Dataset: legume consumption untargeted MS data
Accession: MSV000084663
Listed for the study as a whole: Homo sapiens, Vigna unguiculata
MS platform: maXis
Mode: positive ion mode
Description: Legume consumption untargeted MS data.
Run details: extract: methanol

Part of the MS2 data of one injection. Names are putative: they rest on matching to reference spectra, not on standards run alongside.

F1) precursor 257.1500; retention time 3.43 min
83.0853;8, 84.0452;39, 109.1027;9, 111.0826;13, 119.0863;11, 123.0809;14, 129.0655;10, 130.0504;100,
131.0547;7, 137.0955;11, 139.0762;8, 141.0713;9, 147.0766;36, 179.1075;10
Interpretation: The ion is C12H21N2O4+. Likely class: Carboxylic acids and derivatives.
Peak formulas, by exact mass: 83.0853: C6H11+; 84.0452: C4H6NO+; 109.1027: C8H13+; 111.0826: C7H11O+; 119.0863: C9H11+; 129.0655: C5H9N2O2+; 130.0504: C5H8NO3+; 139.0762: C8H11O2+; 141.0713: C11H9+; 147.0766: C5H11N2O3+; 179.1075: C11H15O2+
Candidates for C12H20N2O4 [M+H]+, with the chance of each: 17% N(2)-[(2E)-3-methylhex-2-enoyl]-glutamine, CCCC(C)=CC(=O)NC(CCC(N)=O)C(=O)O; 6% 5-amino-2-(hept-2-enoylamino)-5-oxopentanoic acid, CCCCC=CC(=O)NC(CCC(N)=O)C(=O)O (in silico); 77% none of these

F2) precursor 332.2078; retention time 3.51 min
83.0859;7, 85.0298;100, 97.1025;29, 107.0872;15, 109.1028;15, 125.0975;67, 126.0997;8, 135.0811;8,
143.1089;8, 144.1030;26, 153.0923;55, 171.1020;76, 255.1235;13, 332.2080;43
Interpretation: Lipid: CAR 9:1;O2 (C16H29NO6, [M+H]+).
Peak formulas, by exact mass: 83.0859: C6H11+; 85.0298: C4H5O2+; 97.1025: C7H13+; 107.0872: C8H11+; 109.1028: C8H13+; 125.0975: C8H13O+; 135.0811: C9H11O+; 143.1089: C8H15O2+; 144.1030: C7H14NO2+; 153.0923: C9H13O2+; 171.1020: C9H15O3+; 332.2080: C16H30NO6+ precursor

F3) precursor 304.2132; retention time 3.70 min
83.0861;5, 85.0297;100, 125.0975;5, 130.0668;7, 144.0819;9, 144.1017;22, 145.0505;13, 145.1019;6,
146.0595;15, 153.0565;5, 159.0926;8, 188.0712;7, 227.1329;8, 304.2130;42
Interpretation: [M+H]+ of CAR 8:0;O, C15H29NO5 (rule-based lipid annotation).
Peak formulas, by exact mass: 83.0861: C6H11+; 85.0297: C4H5O2+; 125.0975: C8H13O+; 130.0668: C9H8N+; 144.0819: C10H10N+; 144.1017: C7H14NO2+; 145.0505: C6H9O4+; 145.1019: C11H13+; 153.0565: C8H9O3+; 304.2130: C15H30NO5+ precursor

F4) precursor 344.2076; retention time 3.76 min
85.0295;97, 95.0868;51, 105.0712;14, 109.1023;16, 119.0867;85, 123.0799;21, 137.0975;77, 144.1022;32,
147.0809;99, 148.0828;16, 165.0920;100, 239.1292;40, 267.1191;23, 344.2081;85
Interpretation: Lipid: CAR 10:2;O2 (C17H29NO6, [M+H]+).
Peak formulas, by exact mass: 85.0295: C4H5O2+; 95.0868: C7H11+; 105.0712: C8H9+; 109.1023: C8H13+; 119.0867: C9H11+; 137.0975: C9H13O+; 144.1022: C7H14NO2+; 147.0809: C10H11O+; 165.0920: C10H13O2+; 239.1292: C13H19O4+; 344.2081: C17H30NO6+ precursor

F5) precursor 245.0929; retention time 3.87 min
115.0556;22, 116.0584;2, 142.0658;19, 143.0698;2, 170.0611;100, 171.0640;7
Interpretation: Ion C13H13N2O3+, likely [M+H]+ of C13H12N2O3; structure open. Likely class: Carboxylic acids and derivatives.
Peak formulas, by exact mass: 115.0556: C9H7+; 142.0658: C10H8N+; 170.0611: C11H8NO+
Candidates for C13H12N2O3 [M+H]+, with the chance of each: 30% Indolyl-3-acryloylglycine, O=C(O)CNC(=O)C=Cc1c[nH]c2ccccc12; 18% 2-[3-(1H-indol-2-yl)prop-2-enoylamino]acetic acid, O=C(O)CNC(=O)C=Cc1cc2ccccc2[nH]1; 52% none of these

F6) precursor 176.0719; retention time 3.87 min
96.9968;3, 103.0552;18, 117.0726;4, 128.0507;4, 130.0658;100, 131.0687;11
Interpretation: Ion C10H10NO2+, likely [M+H]+ of C10H9NO2; structure open. Likely class: Indoles and derivatives.
Peak formulas, by exact mass: 103.0552: C8H7+; 130.0658: C9H8N+
Candidates for C10H9NO2 [M+H]+, with the chance of each: 35% Indole-3-acetic acid, O=C(O)Cc1c[nH]c2ccccc12; 65% none of these

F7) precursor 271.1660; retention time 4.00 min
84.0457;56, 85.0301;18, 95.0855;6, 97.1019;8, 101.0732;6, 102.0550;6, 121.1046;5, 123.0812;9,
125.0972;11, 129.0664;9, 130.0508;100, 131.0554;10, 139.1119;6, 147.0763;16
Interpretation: Ion C13H23N2O4+, likely [M+H]+ of C13H22N2O4; structure open. Likely class: Carboxylic acids and derivatives.
Peak formulas, by exact mass: 84.0457: C4H6NO+; 85.0301: C4H5O2+; 95.0855: C7H11+; 97.1019: C7H13+; 102.0550: C4H8NO2+; 125.0972: C8H13O+; 129.0664: C5H9N2O2+; 130.0508: C5H8NO3+; 139.1119: C9H15O+; 147.0763: C5H11N2O3+

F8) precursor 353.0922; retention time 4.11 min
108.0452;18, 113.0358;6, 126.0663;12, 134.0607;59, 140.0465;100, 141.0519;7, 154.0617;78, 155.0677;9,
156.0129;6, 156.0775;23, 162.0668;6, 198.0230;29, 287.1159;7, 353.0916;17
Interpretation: Level 3: C14H16N4O5S | [M+H]+ | N4-Acetylsulfadimethoxine or isomer | COc1cc(OC)nc(NS(=O)(=O)c2ccc(NC(C)=O)cc2)n1. Belongs to Benzenoids > Benzene and substituted derivatives.
Peak formulas, by exact mass: 108.0452: C6H6NO+; 126.0663: C5H8N3O+; 134.0607: C8H8NO+; 140.0465: C5H6N3O2+; 154.0617: C6H8N3O2+; 156.0129: C6H6NO2S+; 156.0775: C6H10N3O2+; 162.0668: C8H8N3O+; 198.0230: C8H8NO3S+; 287.1159: C14H15N4O3+; 353.0916: C14H17N4O5S+ precursor

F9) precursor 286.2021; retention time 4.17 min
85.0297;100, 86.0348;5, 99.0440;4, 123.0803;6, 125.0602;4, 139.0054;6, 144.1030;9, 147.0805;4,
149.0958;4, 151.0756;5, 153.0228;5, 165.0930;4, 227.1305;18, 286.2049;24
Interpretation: Lipid: CAR 8:1 (C15H27NO4, [M+H]+).
Peak formulas, by exact mass: 85.0297: C4H5O2+; 125.0602: C7H9O2+; 144.1030: C7H14NO2+; 147.0805: C10H11O+; 149.0958: C10H13O+; 151.0756: C9H11O2+; 227.1305: C12H19O4+; 286.2049: C15H28NO4+ precursor

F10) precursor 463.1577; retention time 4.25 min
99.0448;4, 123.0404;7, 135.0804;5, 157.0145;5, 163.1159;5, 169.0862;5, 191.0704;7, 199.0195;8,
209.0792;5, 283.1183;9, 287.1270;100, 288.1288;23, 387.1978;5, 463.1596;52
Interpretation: Ion C21H28NaO10+, likely [M+Na]+ of C21H28O10; structure open.
Peak formulas, by exact mass: 99.0448: C5H7O2+; 157.0145: C6H5O5+; 287.1270: C15H20NaO4+; 463.1596: C21H28NaO10+ precursor
Candidates for C21H28O10 [M+Na]+, with the chance of each: 44% gamma-CEHC glucuronide, Cc1c(OC2OC(C(=O)O)C(O)C(O)C2O)cc2c(c1C)OC(C)(CCC(=O)O)CC2; 56% none of these

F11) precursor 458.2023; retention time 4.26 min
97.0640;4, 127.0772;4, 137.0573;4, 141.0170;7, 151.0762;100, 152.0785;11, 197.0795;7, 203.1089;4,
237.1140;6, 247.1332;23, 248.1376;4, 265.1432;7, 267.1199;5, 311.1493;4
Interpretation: Ion C21H32NO10+, likely [M+NH4]+ of C21H28O10; structure open. Likely class: Organooxygen compounds.
Peak formulas, by exact mass: 151.0762: C9H11O2+; 203.1089: C13H15O2+; 247.1332: C15H19O3+; 265.1432: C15H21O4+
Candidates for C21H28O10 [M+NH4]+, with the chance of each: 45% gamma-CEHC glucuronide, Cc1c(OC2OC(C(=O)O)C(O)C(O)C2O)cc2c(c1C)OC(C)(CCC(=O)O)CC2; 55% none of these

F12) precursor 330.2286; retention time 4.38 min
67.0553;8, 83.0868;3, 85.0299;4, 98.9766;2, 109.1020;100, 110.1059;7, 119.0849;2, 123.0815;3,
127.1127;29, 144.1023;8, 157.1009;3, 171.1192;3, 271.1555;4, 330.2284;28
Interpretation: The ion is C17H32NO5+.
Peak formulas, by exact mass: 67.0553: C5H7+; 109.1020: C8H13+; 127.1127: C8H15O+; 144.1023: C7H14NO2+; 271.1555: C14H23O5+; 330.2284: C17H32NO5+ precursor

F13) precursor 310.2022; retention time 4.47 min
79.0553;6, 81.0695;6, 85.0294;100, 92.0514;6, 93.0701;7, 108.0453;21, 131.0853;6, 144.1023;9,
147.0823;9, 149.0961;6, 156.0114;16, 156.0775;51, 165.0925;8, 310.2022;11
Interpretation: Fragments are those of a acylcarnitine. Mass fits CAR 10:3, C17H27NO4, as [M+H]+.
Peak formulas, by exact mass: 79.0553: C6H7+; 81.0695: C6H9+; 85.0294: C4H5O2+; 92.0514: C6H6N+; 93.0701: C7H9+; 108.0453: C6H6NO+; 131.0853: C10H11+; 144.1023: C7H14NO2+; 147.0823: C10H11O+; 149.0961: C10H13O+; 165.0925: C10H13O2+; 310.2022: C17H28NO4+ precursor

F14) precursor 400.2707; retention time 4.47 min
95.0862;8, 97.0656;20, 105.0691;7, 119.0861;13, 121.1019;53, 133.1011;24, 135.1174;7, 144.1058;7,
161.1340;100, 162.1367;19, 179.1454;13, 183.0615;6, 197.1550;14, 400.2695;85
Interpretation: The ion is C21H38NO6+.
Peak formulas, by exact mass: 95.0862: C7H11+; 97.0656: C6H9O+; 119.0861: C9H11+; 121.1019: C9H13+; 133.1011: C10H13+; 135.1174: C10H15+; 161.1340: C12H17+; 179.1454: C12H19O+; 197.1550: C12H21O2+; 400.2695: C21H38NO6+ precursor

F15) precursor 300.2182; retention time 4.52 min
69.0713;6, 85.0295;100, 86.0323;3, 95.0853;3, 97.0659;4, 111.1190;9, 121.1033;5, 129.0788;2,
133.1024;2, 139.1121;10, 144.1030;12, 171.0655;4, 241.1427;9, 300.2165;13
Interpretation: acylcarnitine; CAR 9:1; C16H29NO4; [M+H]+.
Peak formulas, by exact mass: 69.0713: C5H9+; 85.0295: C4H5O2+; 97.0659: C6H9O+; 111.1190: C8H15+; 121.1033: C9H13+; 139.1121: C9H15O+; 144.1030: C7H14NO2+; 300.2165: C16H30NO4+ precursor

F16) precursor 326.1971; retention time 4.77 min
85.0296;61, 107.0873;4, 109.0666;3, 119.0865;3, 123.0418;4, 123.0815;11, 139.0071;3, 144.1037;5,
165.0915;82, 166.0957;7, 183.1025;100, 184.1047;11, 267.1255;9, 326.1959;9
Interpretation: Level 3: CAR 10:3;O | C17H27NO5 | [M+H]+.
Peak formulas, by exact mass: 85.0296: C4H5O2+; 144.1037: C7H14NO2+; 165.0915: C10H13O2+; 183.1025: C10H15O3+; 267.1255: C14H19O5+; 326.1959: C17H28NO5+ precursor

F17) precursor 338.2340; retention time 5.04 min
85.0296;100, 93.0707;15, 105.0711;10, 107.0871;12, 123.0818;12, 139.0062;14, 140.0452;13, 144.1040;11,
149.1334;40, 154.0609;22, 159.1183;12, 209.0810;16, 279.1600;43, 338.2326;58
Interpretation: [M+H]+ of CAR 12:3, C19H31NO4 (rule-based lipid annotation).
Peak formulas, by exact mass: 85.0296: C4H5O2+; 93.0707: C7H9+; 105.0711: C8H9+; 107.0871: C8H11+; 144.1040: C7H14NO2+; 149.1334: C11H17+; 159.1183: C12H15+; 279.1600: C16H23O4+; 338.2326: C19H32NO4+ precursor

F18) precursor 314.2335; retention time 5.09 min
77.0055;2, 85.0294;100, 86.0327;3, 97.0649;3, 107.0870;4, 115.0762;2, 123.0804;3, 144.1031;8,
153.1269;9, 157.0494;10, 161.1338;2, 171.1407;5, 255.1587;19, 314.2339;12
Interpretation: [M+H]+ of CAR 10:1, C17H31NO4 (rule-based lipid annotation).
Peak formulas, by exact mass: 85.0294: C4H5O2+; 107.0870: C8H11+; 144.1031: C7H14NO2+; 157.0494: C7H9O4+; 171.1407: C10H19O2+; 314.2339: C17H32NO4+ precursor

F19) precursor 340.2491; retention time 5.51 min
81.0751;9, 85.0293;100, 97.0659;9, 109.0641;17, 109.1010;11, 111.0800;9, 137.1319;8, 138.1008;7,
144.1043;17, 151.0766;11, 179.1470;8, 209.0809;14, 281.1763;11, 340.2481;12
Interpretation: Level 3: CAR 12:2 | C19H33NO4 | [M+H]+.
Peak formulas, by exact mass: 85.0293: C4H5O2+; 97.0659: C6H9O+; 109.1010: C8H13+; 111.0800: C7H11O+; 144.1043: C7H14NO2+; 151.0766: C9H11O2+; 281.1763: C16H25O4+; 340.2481: C19H34NO4+ precursor

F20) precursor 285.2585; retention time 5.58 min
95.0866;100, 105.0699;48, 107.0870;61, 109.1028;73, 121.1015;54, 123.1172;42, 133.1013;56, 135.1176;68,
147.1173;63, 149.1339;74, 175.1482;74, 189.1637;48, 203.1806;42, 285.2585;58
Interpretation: The ion is C21H33+. Likely class: Steroids and steroid derivatives.
Peak formulas, by exact mass: 95.0866: C7H11+; 105.0699: C8H9+; 107.0870: C8H11+; 109.1028: C8H13+; 121.1015: C9H13+; 123.1172: C9H15+; 133.1013: C10H13+; 135.1176: C10H15+; 147.1173: C11H15+; 149.1339: C11H17+; 175.1482: C13H19+; 189.1637: C14H21+; 203.1806: C15H23+; 285.2585: C21H33+ precursor
Candidates, with the chance of each: 45% pregnanediol, CC(O)C1CCC2C3CCC4CC(O)CCC4(C)C3CCC12C as [M+H-2H2O]+; 4% 5alpha-pregnene-3beta-ol, C=CC1CCC2C3CCC4CC(O)CCC4(C)C3CCC12C as [M+H-H2O]+; 51% none of these

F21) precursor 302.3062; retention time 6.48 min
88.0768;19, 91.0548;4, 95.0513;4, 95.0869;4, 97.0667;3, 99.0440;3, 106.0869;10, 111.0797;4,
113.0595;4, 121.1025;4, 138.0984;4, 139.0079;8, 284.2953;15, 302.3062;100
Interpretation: The ion is C18H40NO2+. Likely class: Fatty Acyls.
Peak formulas, by exact mass: 95.0869: C7H11+; 97.0667: C6H9O+; 121.1025: C9H13+; 284.2953: C18H38NO+; 302.3062: C18H40NO2+ precursor

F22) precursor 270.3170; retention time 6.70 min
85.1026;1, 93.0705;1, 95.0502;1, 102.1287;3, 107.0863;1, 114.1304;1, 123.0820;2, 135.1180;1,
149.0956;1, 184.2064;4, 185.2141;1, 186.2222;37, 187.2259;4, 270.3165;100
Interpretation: The ion is C18H40N+. Likely class: Organonitrogen compounds.
Peak formulas, by exact mass: 102.1287: C6H16N+; 184.2064: C12H26N+; 186.2222: C12H28N+; 270.3165: C18H40N+ precursor

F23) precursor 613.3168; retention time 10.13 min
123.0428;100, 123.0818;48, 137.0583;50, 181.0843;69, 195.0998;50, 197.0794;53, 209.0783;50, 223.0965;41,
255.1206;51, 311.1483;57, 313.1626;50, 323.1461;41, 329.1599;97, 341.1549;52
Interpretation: Unassigned.

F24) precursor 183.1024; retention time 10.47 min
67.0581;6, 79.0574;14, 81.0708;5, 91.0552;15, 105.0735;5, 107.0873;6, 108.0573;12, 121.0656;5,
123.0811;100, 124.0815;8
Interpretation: The ion is C10H15O3+.
Peak formulas, by exact mass: 81.0708: C6H9+; 91.0552: C7H7+; 107.0873: C8H11+; 121.0656: C8H9O+

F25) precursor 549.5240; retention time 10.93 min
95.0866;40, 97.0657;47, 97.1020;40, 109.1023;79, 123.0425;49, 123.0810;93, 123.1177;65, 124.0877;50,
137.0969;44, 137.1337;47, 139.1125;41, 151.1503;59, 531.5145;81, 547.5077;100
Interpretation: The ion is best explained as C36H69O3+.
Peak formulas, by exact mass: 95.0866: C7H11+; 97.0657: C6H9O+; 97.1020: C7H13+; 109.1023: C8H13+; 123.1177: C9H15+; 137.0969: C9H13O+; 137.1337: C10H17+; 139.1125: C9H15O+; 151.1503: C11H19+; 531.5145: C36H67O2+

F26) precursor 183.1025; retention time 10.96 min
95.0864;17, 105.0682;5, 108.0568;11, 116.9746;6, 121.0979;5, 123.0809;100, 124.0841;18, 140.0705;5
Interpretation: The ion is C10H15O3+.
Peak formulas, by exact mass: 95.0864: C7H11+

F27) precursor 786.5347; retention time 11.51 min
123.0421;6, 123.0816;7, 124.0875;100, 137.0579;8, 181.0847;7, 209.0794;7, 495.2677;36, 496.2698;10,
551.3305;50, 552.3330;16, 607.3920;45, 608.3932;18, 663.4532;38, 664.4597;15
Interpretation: Unassigned.

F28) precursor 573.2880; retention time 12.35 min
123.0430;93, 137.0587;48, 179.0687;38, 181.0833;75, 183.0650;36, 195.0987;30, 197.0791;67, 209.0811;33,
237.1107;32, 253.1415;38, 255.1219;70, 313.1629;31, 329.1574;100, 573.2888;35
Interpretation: No confident match or formula.

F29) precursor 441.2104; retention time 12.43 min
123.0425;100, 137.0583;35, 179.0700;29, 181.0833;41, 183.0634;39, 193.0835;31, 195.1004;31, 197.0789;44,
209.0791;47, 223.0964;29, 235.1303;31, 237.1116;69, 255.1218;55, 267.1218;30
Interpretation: Unassigned.

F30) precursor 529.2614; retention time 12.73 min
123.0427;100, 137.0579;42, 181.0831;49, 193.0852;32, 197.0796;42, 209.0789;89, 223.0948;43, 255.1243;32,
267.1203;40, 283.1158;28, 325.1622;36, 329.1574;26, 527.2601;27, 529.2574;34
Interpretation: Unknown.

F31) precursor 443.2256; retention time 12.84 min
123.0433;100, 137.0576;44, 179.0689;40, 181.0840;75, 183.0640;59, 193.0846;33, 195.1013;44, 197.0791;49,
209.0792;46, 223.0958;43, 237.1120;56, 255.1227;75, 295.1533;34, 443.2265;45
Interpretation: The ion is C20H36NaO9+. Another ion of the same compound would help confirm this.
Peak formulas, by exact mass: 179.0689: C8H12NaO3+; 181.0840: C8H14NaO3+; 183.0640: C7H12NaO4+; 193.0846: C9H14NaO3+; 223.0958: C10H16NaO4+; 295.1533: C14H24NaO5+; 443.2265: C20H36NaO9+ precursor

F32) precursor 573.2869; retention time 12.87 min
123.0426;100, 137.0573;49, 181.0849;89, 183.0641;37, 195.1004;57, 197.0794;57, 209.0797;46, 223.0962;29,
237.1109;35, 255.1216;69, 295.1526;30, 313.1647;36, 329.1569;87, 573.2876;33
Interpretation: No annotation.

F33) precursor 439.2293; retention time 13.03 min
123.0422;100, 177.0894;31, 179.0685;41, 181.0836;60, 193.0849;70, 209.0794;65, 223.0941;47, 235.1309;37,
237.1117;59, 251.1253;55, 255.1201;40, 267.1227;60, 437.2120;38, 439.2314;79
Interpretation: No annotation.

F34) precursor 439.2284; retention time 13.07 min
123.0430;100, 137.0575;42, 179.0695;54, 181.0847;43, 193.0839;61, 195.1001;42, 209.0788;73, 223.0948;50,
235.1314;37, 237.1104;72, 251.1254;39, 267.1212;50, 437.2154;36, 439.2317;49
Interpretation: No confident match or formula.

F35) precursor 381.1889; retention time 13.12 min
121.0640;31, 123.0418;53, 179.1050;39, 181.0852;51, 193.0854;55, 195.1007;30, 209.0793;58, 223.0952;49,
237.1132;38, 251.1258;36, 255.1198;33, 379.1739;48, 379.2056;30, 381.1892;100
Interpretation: Ion C18H30NaO7+, likely [M+Na]+ of C18H30O7; structure open.
Peak formulas, by exact mass: 121.0640: C6H10NaO+; 179.1050: C9H16NaO2+; 181.0852: C8H14NaO3+; 193.0854: C9H14NaO3+; 223.0952: C10H16NaO4+; 251.1258: C12H20NaO4+; 381.1892: C18H30NaO7+ precursor

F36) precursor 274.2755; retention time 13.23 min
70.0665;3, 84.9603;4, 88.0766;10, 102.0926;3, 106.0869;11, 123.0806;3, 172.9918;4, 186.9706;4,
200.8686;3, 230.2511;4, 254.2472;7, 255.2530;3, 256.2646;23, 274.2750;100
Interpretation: The ion is C16H36NO2+.
Peak formulas, by exact mass: 70.0665: C4H8N+; 88.0766: C4H10NO+; 102.0926: C5H12NO+; 106.0869: C4H12NO2+; 230.2511: C14H32NO+; 256.2646: C16H34NO+; 274.2750: C16H36NO2+ precursor
Candidates, with the chance of each: 38% Lauryldiethanolamine, CCCCCCCCCCCCN(CCO)CCO as [M+H]+; 11% Palmitic acid, CCCCCCCCCCCCCCCC(=O)O as [M+NH4]+; 51% none of these
